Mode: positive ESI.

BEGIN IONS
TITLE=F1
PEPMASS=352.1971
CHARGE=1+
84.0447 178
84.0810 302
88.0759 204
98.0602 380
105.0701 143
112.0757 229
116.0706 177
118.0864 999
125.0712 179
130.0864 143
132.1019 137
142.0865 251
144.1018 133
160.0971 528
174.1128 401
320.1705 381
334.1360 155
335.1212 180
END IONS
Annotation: Likely formula C15H29NO8 ([M+H]+, ion C15H30NO8+). Likely class: Organooxygen compounds. Estimated probability 0.95. It comes off at 128 s.
Peak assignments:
  84.0447: C4H6NO+
  84.0810: C5H10N+
  88.0759: C4H10NO+
  98.0602: C5H8NO+
  105.0701: C8H9+
  112.0757: C6H10NO+
  116.0706: C5H10NO2+
  118.0864: C5H12NO2+
  130.0864: C6H12NO2+
  132.1019: C6H14NO2+
  142.0865: C7H12NO2+
  144.1018: C7H14NO2+
  160.0971: C7H14NO3+
  174.1128: C8H16NO3+
  320.1705: C14H26NO7+ (CH4O lost)

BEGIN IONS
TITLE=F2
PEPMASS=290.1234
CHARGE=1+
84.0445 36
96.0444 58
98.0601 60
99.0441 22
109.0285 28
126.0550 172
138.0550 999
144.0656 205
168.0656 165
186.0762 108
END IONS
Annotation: Ion formula C12H20NO7+; adduct and structure open. Likely class: Organooxygen compounds. Estimated probability 1.00. It comes off at 156 s.
Peak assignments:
  96.0444: C5H6NO+
  98.0601: C5H8NO+
  126.0550: C6H8NO2+
  138.0550: C7H8NO2+
  144.0656: C6H10NO3+
  168.0656: C8H10NO3+
  186.0762: C8H12NO4+

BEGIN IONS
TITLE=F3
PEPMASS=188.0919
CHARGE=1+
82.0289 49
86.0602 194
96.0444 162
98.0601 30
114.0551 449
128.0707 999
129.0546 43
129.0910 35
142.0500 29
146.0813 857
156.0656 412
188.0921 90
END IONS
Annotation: Likely formula C8H13NO4 ([M+H]+, ion C8H14NO4+). Estimated probability 0.89. It comes off at 172 s.
Chance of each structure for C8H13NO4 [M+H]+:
  methyl (2S,4R)-1-acetyl-4-hydroxypyrrolidine-2-carboxylate, COC(=O)C1CC(O)CN1C(C)=O, p=0.09
  methyl (Z)-2-acetamido-4-methoxybut-2-enoate, COCC=C(NC(C)=O)C(=O)OC, p=0.06
  none of these, p=0.85
Peak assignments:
  82.0289: C4H4NO+
  86.0602: C4H8NO+
  96.0444: C5H6NO+ (C3H8O3 lost)
  114.0551: C5H8NO2+ (C3H6O2 lost)
  128.0707: C6H10NO2+ (C2H4O2 lost)
  129.0546: C6H9O3+ (C2H5NO lost)
  146.0813: C6H12NO3+ (C2H2O lost)
  156.0656: C7H10NO3+ (CH4O lost)
  188.0921: precursor

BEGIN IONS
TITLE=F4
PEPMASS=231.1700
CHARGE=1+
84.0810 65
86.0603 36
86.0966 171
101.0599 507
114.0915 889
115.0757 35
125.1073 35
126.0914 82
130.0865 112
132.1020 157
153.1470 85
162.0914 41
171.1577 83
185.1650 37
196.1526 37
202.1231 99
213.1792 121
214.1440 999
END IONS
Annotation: Likely formula C11H22N2O3 ([M+H]+, ion C11H23N2O3+). Estimated probability 0.96. It comes off at 160 s.
Peak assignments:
  84.0810: C5H10N+
  86.0966: C5H12N+
  101.0599: C5H9O2+
  114.0915: C6H12NO+
  126.0914: C7H12NO+
  130.0865: C6H12NO2+
  132.1020: C6H14NO2+ (C5H9NO lost)
  214.1440: C11H20NO3+ (NH3 lost)

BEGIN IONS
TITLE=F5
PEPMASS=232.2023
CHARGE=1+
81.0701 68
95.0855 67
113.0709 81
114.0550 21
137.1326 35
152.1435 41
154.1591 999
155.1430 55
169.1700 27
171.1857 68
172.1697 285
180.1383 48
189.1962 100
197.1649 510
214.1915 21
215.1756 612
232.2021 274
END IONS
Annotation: Likely formula C11H25N3O2 ([M+H]+, ion C11H26N3O2+). Estimated probability 0.77. It comes off at 190 s.
Peak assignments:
  81.0701: C6H9+
  95.0855: C7H11+
  113.0709: C5H9N2O+
  152.1435: C10H18N+ (CH8N2O2 lost)
  154.1591: C10H20N+ (CH6N2O2 lost)
  155.1430: C10H19O+ (CH7N3O lost)
  171.1857: C10H23N2+ (CH3NO2 lost)
  172.1697: C10H22NO+ (CH4N2O lost)
  189.1962: C10H25N2O+ (HNCO lost)
  197.1649: C11H21N2O+ (H2O + NH3 lost)
  215.1756: C11H23N2O2+ (NH3 lost)
  232.2021: precursor

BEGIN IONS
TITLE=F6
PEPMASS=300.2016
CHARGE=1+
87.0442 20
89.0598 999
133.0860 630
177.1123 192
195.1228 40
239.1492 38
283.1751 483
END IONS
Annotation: [M+NH4]+ of C12H26O7: Hexaethylene glycol, OCCOCCOCCOCCOCCOCCO. Likely class: Organooxygen compounds. Estimated probability 0.95. It comes off at 169 s.
Chance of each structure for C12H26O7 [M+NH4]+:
  Hexaethylene glycol, OCCOCCOCCOCCOCCOCCO, p=0.95
  none of these, p=0.05
Peak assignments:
  89.0598: C4H9O2+
  133.0860: C6H13O3+
  283.1751: C12H27O7+ (NH3 lost)

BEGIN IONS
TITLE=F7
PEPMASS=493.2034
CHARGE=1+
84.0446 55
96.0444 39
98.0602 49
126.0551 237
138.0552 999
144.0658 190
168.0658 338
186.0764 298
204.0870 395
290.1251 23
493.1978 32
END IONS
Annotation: Ion formula C20H33N2O12+; adduct and structure open. Likely class: Organooxygen compounds. Estimated probability 1.00. It comes off at 142 s.
Peak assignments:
  84.0446: C4H6NO+
  98.0602: C5H8NO+
  126.0551: C6H8NO2+
  138.0552: C7H8NO2+
  144.0658: C6H10NO3+
  168.0658: C8H10NO3+
  186.0764: C8H12NO4+
  204.0870: C8H14NO5+
  493.1978: precursor

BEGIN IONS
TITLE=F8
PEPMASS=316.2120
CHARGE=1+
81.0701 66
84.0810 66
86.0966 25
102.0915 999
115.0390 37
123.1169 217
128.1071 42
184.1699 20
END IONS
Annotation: Likely formula C16H29NO5 ([M+H]+, ion C16H30NO5+). Likely class: Fatty Acyls. Estimated probability 0.91. It comes off at 188 s.
Chance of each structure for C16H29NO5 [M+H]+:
  COC(=O)CCC(=O)OCCN1C(C)(C)CC(O)CC1(C)C, p=0.11
  CC1(C)CC(OC(=O)CCCC(=O)O)CC(C)(C)N1CCO (in silico), p=0.03
  COC(=O)CCC(=O)OC1CC(C)(C)N(CCO)C(C)(C)C1 (in silico), p=0.03
  none of these, p=0.83
Peak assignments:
  81.0701: C6H9+
  84.0810: C5H10N+
  102.0915: C5H12NO+
  123.1169: C9H15+
  128.1071: C7H14NO+

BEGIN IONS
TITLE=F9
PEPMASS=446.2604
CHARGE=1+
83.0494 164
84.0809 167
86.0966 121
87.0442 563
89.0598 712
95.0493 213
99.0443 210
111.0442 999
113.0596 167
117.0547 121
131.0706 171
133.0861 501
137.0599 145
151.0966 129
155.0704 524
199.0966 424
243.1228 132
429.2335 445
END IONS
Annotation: Likely formula C18H36O11 ([M+NH4]+, ion C18H40NO11+). Likely class: Organooxygen compounds. Estimated probability 0.98. It comes off at 180 s.
Peak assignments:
  83.0494: C5H7O+
  87.0442: C4H7O2+
  89.0598: C4H9O2+
  95.0493: C6H7O+
  99.0443: C5H7O2+
  111.0442: C6H7O2+
  113.0596: C6H9O2+
  117.0547: C5H9O3+
  131.0706: C6H11O3+
  133.0861: C6H13O3+
  137.0599: C8H9O2+
  151.0966: C6H15O4+
  155.0704: C8H11O3+
  199.0966: C10H15O4+
  243.1228: C12H19O5+
  429.2335: C18H37O11+ (NH3 lost)

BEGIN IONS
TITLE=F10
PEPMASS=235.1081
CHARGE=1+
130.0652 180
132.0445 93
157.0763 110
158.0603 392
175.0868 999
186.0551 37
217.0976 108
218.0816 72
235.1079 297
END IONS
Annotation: Likely formula C12H14N2O3 ([M+H]+, ion C12H15N2O3+). Estimated probability 0.93. It comes off at 168 s.
Chance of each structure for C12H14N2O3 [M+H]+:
  COC(=O)C(N)CC1C(=O)Nc2ccccc21 (in silico), p=0.15
  COC(=O)CC1c2ccccc2NC(=O)C1N, p=0.05
  COC(=O)C1CC2c3ccccc3NOC2N1, p=0.05
  COC(=O)C1CC2(O)c3ccccc3NC2N1, p=0.05
  none of these, p=0.70
Peak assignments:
  130.0652: C9H8N+
  132.0445: C8H6NO+
  157.0763: C10H9N2+ (C2H6O3 lost)
  158.0603: C10H8NO+ (C2H7NO2 lost)
  175.0868: C10H11N2O+ (C2H4O2 lost)
  217.0976: C12H13N2O2+ (H2O lost)
  218.0816: C12H12NO3+ (NH3 lost)
  235.1079: precursor

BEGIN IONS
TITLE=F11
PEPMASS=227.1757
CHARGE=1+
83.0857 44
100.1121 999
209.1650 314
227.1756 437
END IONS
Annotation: Ion formula C12H23N2O2+; adduct and structure open. Estimated probability 1.00. It comes off at 174 s.
Peak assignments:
  83.0857: C6H11+
  100.1121: C6H14N+
  209.1650: C12H21N2O+ (H2O lost)
  227.1756: precursor

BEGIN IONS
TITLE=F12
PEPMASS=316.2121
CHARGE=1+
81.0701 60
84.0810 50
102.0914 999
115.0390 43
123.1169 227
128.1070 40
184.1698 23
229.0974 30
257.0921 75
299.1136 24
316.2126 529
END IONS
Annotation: Likely formula C16H29NO5 ([M+H]+, ion C16H30NO5+). Likely class: Fatty Acyls. Estimated probability 0.90. It comes off at 200 s.
Chance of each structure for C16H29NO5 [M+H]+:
  COC(=O)CCC(=O)OCCN1C(C)(C)CC(O)CC1(C)C, p=0.11
  CC1(C)CC(OC(=O)CCCC(=O)O)CC(C)(C)N1CCO (in silico), p=0.03
  COC(=O)CCC(=O)OC1CC(C)(C)N(CCO)C(C)(C)C1 (in silico), p=0.03
  none of these, p=0.83
Peak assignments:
  81.0701: C6H9+
  84.0810: C5H10N+
  102.0914: C5H12NO+
  115.0390: C5H7O3+
  123.1169: C9H15+
  316.2126: precursor

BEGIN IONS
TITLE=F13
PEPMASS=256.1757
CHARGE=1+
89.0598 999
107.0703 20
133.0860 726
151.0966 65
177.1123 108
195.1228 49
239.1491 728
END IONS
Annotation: [M+NH4]+ of C10H22O6: pentaethylene glycol, OCCOCCOCCOCCOCCO. Likely class: Organooxygen compounds. Estimated probability 0.91. It comes off at 146 s.
Chance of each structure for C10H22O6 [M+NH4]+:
  pentaethylene glycol, OCCOCCOCCOCCOCCO, p=0.91
  none of these, p=0.09
Peak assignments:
  89.0598: C4H9O2+
  133.0860: C6H13O3+
  151.0966: C6H15O4+
  177.1123: C8H17O4+ (C2H9NO2 lost)
  195.1228: C8H19O5+ (C2H7NO lost)
  239.1491: C10H23O6+ (NH3 lost)

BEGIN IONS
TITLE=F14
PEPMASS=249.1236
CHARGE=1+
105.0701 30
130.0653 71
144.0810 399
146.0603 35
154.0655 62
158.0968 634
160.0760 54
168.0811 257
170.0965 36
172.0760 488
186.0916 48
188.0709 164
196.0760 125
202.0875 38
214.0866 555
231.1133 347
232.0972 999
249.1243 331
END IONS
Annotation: Ion formula C13H17N2O3+; adduct and structure open. Estimated probability 0.94. It comes off at 163 s.
Chance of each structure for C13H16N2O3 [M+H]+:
  2-amino-3-[2-(2-hydroxyethyl)-1H-indol-3-yl]propanoic acid, NC(Cc1c(CCO)[nH]c2ccccc12)C(=O)O, p=0.20
  none of these, p=0.80
Peak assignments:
  130.0653: C9H8N+
  144.0810: C10H10N+
  154.0655: C11H8N+ (C2H9NO3 lost)
  158.0968: C11H12N+ (C2H5NO3 lost)
  160.0760: C10H10NO+ (C3H7NO2 lost)
  168.0811: C12H10N+ (CH7NO3 lost)
  172.0760: C11H10NO+ (C2H7NO2 lost)
  186.0916: C12H12NO+ (CH5NO2 lost)
  188.0709: C11H10NO2+ (C2H7NO lost)
  196.0760: C13H10NO+ (2 H2O + NH3 lost)
  214.0866: C13H12NO2+ (H2O + NH3 lost)
  231.1133: C13H15N2O2+ (H2O lost)
  232.0972: C13H14NO3+ (NH3 lost)
  249.1243: precursor

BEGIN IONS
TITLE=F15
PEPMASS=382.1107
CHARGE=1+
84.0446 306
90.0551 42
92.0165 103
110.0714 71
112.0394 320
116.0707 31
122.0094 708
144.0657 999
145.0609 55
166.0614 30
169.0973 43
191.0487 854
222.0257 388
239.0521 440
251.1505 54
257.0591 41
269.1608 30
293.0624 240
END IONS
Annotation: Likely formula C13H23N3O6S2 ([M+H]+, ion C13H24N3O6S2+). Likely class: Carboxylic acids and derivatives. Estimated probability 0.97. It comes off at 201 s.
Peak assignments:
  84.0446: C4H6NO+
  90.0551: C3H8NO2+
  92.0165: C2H6NOS+
  110.0714: C5H8N3+
  112.0394: C5H6NO2+
  144.0657: C6H10NO3+
  145.0609: C5H9N2O3+
  169.0973: C8H13N2O2+
  191.0487: C6H11N2O3S+
  222.0257: C7H12NO3S2+
  239.0521: C7H15N2O3S2+
  257.0591: C10H13N2O4S+
  293.0624: C10H17N2O4S2+ (C3H7NO2 lost)

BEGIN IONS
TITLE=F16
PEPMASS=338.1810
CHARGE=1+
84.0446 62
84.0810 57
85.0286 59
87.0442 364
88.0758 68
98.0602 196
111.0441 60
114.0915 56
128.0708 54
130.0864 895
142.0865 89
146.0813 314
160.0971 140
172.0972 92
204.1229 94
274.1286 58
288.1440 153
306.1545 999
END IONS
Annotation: Likely formula C14H27NO8 ([M+H]+, ion C14H28NO8+). Likely class: Organooxygen compounds. Estimated probability 1.00. It comes off at 125 s.
Peak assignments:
  84.0446: C4H6NO+
  84.0810: C5H10N+
  85.0286: C4H5O2+
  87.0442: C4H7O2+
  88.0758: C4H10NO+
  98.0602: C5H8NO+
  111.0441: C6H7O2+
  114.0915: C6H12NO+
  128.0708: C6H10NO2+
  130.0864: C6H12NO2+
  142.0865: C7H12NO2+
  146.0813: C6H12NO3+
  160.0971: C7H14NO3+
  172.0972: C8H14NO3+
  204.1229: C9H18NO4+
  274.1286: C12H20NO6+ (C2H8O2 lost)
  288.1440: C13H22NO6+ (CH6O2 lost)
  306.1545: C13H24NO7+ (CH4O lost)

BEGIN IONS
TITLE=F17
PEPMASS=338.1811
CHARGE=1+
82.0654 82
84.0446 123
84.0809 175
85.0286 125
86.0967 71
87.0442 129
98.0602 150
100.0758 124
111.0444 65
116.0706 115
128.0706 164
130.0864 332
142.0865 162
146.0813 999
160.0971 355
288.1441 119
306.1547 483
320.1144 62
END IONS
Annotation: Likely formula C14H27NO8 ([M+H]+, ion C14H28NO8+). Likely class: Organooxygen compounds. Estimated probability 0.95. It comes off at 132 s.
Peak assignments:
  82.0654: C5H8N+
  84.0446: C4H6NO+
  84.0809: C5H10N+
  85.0286: C4H5O2+
  86.0967: C5H12N+
  87.0442: C4H7O2+
  98.0602: C5H8NO+
  100.0758: C5H10NO+
  111.0444: C6H7O2+
  116.0706: C5H10NO2+
  128.0706: C6H10NO2+
  130.0864: C6H12NO2+
  142.0865: C7H12NO2+
  146.0813: C6H12NO3+
  160.0971: C7H14NO3+
  288.1441: C13H22NO6+ (CH6O2 lost)
  306.1547: C13H24NO7+ (CH4O lost)

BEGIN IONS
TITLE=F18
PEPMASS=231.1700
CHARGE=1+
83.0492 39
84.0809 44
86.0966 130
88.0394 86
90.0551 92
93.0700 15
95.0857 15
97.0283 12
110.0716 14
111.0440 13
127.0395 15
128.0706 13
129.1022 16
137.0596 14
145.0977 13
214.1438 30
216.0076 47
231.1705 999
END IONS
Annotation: Ion formula C11H23N2O3+; adduct and structure open. Estimated probability 0.94. It comes off at 134 s.
Peak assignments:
  83.0492: C5H7O+
  84.0809: C5H10N+
  86.0966: C5H12N+
  88.0394: C3H6NO2+
  90.0551: C3H8NO2+
  93.0700: C7H9+
  95.0857: C7H11+
  97.0283: C5H5O2+
  111.0440: C6H7O2+
  127.0395: C6H7O3+
  128.0706: C6H10NO2+
  129.1022: C6H13N2O+
  145.0977: C6H13N2O2+ (C5H10O lost)
  214.1438: C11H20NO3+ (NH3 lost)
  231.1705: precursor

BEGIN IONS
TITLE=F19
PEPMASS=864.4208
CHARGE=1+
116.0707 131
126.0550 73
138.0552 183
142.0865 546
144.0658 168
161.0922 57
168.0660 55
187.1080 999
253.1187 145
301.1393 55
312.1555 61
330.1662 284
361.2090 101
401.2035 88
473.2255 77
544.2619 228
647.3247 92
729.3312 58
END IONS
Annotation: Likely formula C36H61N7O17 ([M+H]+, ion C36H62N7O17+). Likely class: Carboxylic acids and derivatives. Estimated probability 0.90. It comes off at 193 s.
Peak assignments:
  116.0707: C5H10NO2+
  126.0550: C6H8NO2+
  138.0552: C7H8NO2+
  142.0865: C7H12NO2+
  144.0658: C6H10NO3+
  161.0922: C6H13N2O3+
  168.0660: C8H10NO3+
  187.1080: C8H15N2O3+
  253.1187: C12H17N2O4+
  301.1393: C13H21N2O6+
  312.1555: C14H22N3O5+
  330.1662: C14H24N3O6+
  361.2090: C15H29N4O6+
  401.2035: C17H29N4O7+
  473.2255: C20H33N4O9+
  729.3312: C31H49N6O14+

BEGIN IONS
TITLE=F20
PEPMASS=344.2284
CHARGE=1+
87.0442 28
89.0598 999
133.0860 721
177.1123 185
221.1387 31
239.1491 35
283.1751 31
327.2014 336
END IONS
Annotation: [M+NH4]+ of C14H30O8: heptaethylene glycol, OCCOCCOCCOCCOCCOCCOCCO. Likely class: Organooxygen compounds. Estimated probability 0.96. It comes off at 193 s.
Chance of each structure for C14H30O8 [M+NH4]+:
  heptaethylene glycol, OCCOCCOCCOCCOCCOCCOCCO, p=0.96
  none of these, p=0.04
Peak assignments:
  89.0598: C4H9O2+
  133.0860: C6H13O3+
  177.1123: C8H17O4+
  327.2014: C14H31O8+ (NH3 lost)

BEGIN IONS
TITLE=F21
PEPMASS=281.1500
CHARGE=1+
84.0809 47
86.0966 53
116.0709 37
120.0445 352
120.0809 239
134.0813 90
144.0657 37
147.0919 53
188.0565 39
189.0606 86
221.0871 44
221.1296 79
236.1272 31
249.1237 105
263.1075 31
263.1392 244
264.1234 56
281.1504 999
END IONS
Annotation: Likely formula C14H20N2O4 ([M+H]+, ion C14H21N2O4+). Estimated probability 0.86. It comes off at 187 s.
Peak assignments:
  84.0809: C5H10N+
  86.0966: C5H12N+
  116.0709: C5H10NO2+
  120.0445: C7H6NO+
  120.0809: C8H10N+
  134.0813: C5H12NO3+
  144.0657: C6H10NO3+
  147.0919: C9H11N2+
  221.1296: C12H17N2O2+ (C2H4O2 lost)
  249.1237: C13H17N2O3+ (CH4O lost)
  263.1392: C14H19N2O3+ (H2O lost)
  264.1234: C14H18NO4+ (NH3 lost)
  281.1504: precursor

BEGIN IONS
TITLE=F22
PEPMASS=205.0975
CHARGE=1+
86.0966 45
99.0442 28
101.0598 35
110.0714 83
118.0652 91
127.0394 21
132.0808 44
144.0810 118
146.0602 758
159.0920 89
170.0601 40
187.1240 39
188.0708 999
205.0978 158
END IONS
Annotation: C11H12N2O2, seen as [M+H]+. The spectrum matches Tryptophan, NC(Cc1c[nH]c2ccccc12)C(=O)O (MSI level 2). The spectrum does not separate it from O=C(O)CNCc1c[nH]c2ccccc12. Compound class: Indoles and derivatives. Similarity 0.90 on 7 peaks. It comes off at 157 s.
Peak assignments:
  118.0652: C8H8N+ (C3H5NO2 lost)
  132.0808: C9H10N+ (C2H3NO2 lost)
  144.0810: C10H10N+ (CH3NO2 lost)
  146.0602: C9H8NO+ (C2H5NO lost)
  159.0920: C10H11N2+ (CH2O2 lost)
  170.0601: C11H8NO+ (H2O + NH3 lost)
  188.0708: C11H10NO2+ (NH3 lost)
  205.0978: precursor

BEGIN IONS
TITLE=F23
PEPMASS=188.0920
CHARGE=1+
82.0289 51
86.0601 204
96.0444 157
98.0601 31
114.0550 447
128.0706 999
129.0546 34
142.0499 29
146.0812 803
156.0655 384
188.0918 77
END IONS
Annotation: Likely formula C8H13NO4 ([M+H]+, ion C8H14NO4+). Estimated probability 0.89. It comes off at 166 s.
Chance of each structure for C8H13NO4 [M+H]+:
  methyl (2S,4R)-1-acetyl-4-hydroxypyrrolidine-2-carboxylate, COC(=O)C1CC(O)CN1C(C)=O, p=0.09
  methyl (Z)-2-acetamido-4-methoxybut-2-enoate, COCC=C(NC(C)=O)C(=O)OC, p=0.06
  none of these, p=0.85
Peak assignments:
  82.0289: C4H4NO+
  86.0601: C4H8NO+
  96.0444: C5H6NO+ (C3H8O3 lost)
  114.0550: C5H8NO2+ (C3H6O2 lost)
  128.0706: C6H10NO2+ (C2H4O2 lost)
  146.0812: C6H12NO3+ (C2H2O lost)
  156.0655: C7H10NO3+ (CH4O lost)
  188.0918: precursor

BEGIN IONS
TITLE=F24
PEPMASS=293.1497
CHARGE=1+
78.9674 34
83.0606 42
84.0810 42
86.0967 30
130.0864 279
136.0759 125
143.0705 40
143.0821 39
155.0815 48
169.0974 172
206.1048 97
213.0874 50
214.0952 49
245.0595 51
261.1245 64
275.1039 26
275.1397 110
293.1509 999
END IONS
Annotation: Likely formula C15H20N2O4 ([M+H]+, ion C15H21N2O4+). Likely class: Carboxylic acids and derivatives. Estimated probability 0.86. It comes off at 190 s.
Peak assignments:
  83.0606: C4H7N2+
  84.0810: C5H10N+
  86.0967: C5H12N+
  130.0864: C6H12NO2+
  136.0759: C8H10NO+
  143.0705: C7H11O3+
  143.0821: C6H11N2O2+
  155.0815: C7H11N2O2+
  169.0974: C8H13N2O2+
  206.1048: C11H14N2O2+•
  213.0874: C9H13N2O4+ (C6H8 lost)
  214.0952: C9H14N2O4+•
  261.1245: C14H17N2O3+ (CH4O lost)
  275.1397: C15H19N2O3+ (H2O lost)
  293.1509: precursor

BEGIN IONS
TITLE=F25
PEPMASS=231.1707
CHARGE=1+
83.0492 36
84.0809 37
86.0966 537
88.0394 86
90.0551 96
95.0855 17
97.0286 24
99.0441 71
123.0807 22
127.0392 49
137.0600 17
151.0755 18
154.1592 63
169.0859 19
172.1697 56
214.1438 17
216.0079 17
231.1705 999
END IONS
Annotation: Likely formula C11H22N2O3 ([M+H]+, ion C11H23N2O3+). Likely class: Carboxylic acids and derivatives. Estimated probability 0.86. It comes off at 128 s.
Peak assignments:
  83.0492: C5H7O+
  84.0809: C5H10N+
  86.0966: C5H12N+
  88.0394: C3H6NO2+
  90.0551: C3H8NO2+
  97.0286: C5H5O2+
  99.0441: C5H7O2+
  123.0807: C8H11O+
  127.0392: C6H7O3+
  154.1592: C10H20N+ (CH3NO3 lost)
  172.1697: C10H22NO+ (CHNO2 lost)
  231.1705: precursor

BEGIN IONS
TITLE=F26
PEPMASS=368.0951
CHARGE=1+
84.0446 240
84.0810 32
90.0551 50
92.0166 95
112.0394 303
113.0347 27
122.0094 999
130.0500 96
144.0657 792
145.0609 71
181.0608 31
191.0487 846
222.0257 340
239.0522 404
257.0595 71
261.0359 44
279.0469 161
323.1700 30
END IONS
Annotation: Likely formula C12H21N3O6S2 ([M+H]+, ion C12H22N3O6S2+). Estimated probability 0.91. It comes off at 165 s.
Peak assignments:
  84.0446: C4H6NO+
  90.0551: C3H8NO2+
  92.0166: C2H6NOS+
  112.0394: C5H6NO2+
  130.0500: C5H8NO3+
  144.0657: C6H10NO3+
  145.0609: C5H9N2O3+
  191.0487: C6H11N2O3S+
  222.0257: C7H12NO3S2+
  239.0522: C7H15N2O3S2+
  257.0595: C10H13N2O4S+
  261.0359: C9H13N2O3S2+
  279.0469: C9H15N2O4S2+ (C3H7NO2 lost)

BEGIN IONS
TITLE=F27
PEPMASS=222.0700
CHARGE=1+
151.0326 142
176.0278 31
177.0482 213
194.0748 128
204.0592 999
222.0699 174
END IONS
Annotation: Likely formula C10H11N3OS ([M+H]+, ion C10H12N3OS+). Estimated probability 0.74. It comes off at 202 s.
Peak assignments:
  151.0326: C7H7N2S+ (C3H5NO lost)
  177.0482: C9H9N2S+ (CH3NO lost)
  194.0748: C9H12N3S+ (CO lost)
  204.0592: C10H10N3S+ (H2O lost)
  222.0699: precursor

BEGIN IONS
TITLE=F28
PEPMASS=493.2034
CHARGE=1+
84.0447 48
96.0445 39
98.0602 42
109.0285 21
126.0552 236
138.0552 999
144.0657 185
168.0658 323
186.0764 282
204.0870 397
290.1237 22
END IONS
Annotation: Ion formula C20H33N2O12+; adduct and structure open. Likely class: Organooxygen compounds. Estimated probability 1.00. It comes off at 147 s.
Peak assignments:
  84.0447: C4H6NO+
  98.0602: C5H8NO+
  126.0552: C6H8NO2+
  138.0552: C7H8NO2+
  144.0657: C6H10NO3+
  168.0658: C8H10NO3+
  186.0764: C8H12NO4+
  204.0870: C8H14NO5+

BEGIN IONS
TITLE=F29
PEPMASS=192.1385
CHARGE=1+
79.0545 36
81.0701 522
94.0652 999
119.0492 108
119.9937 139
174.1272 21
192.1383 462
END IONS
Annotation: Likely formula C12H17NO ([M+H]+, ion C12H18NO+). Estimated probability 0.97. It comes off at 137 s.
Peak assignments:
  81.0701: C6H9+
  94.0652: C6H8N+ (C6H10O lost)
  119.0492: C8H7O+ (C4H11N lost)
  192.1383: precursor

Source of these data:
Source given for the study: environmental samples
Acquired on: Q Exactive
Extract: solid-phase extraction (PPL)
Setting: coral reef, Moorea
Material: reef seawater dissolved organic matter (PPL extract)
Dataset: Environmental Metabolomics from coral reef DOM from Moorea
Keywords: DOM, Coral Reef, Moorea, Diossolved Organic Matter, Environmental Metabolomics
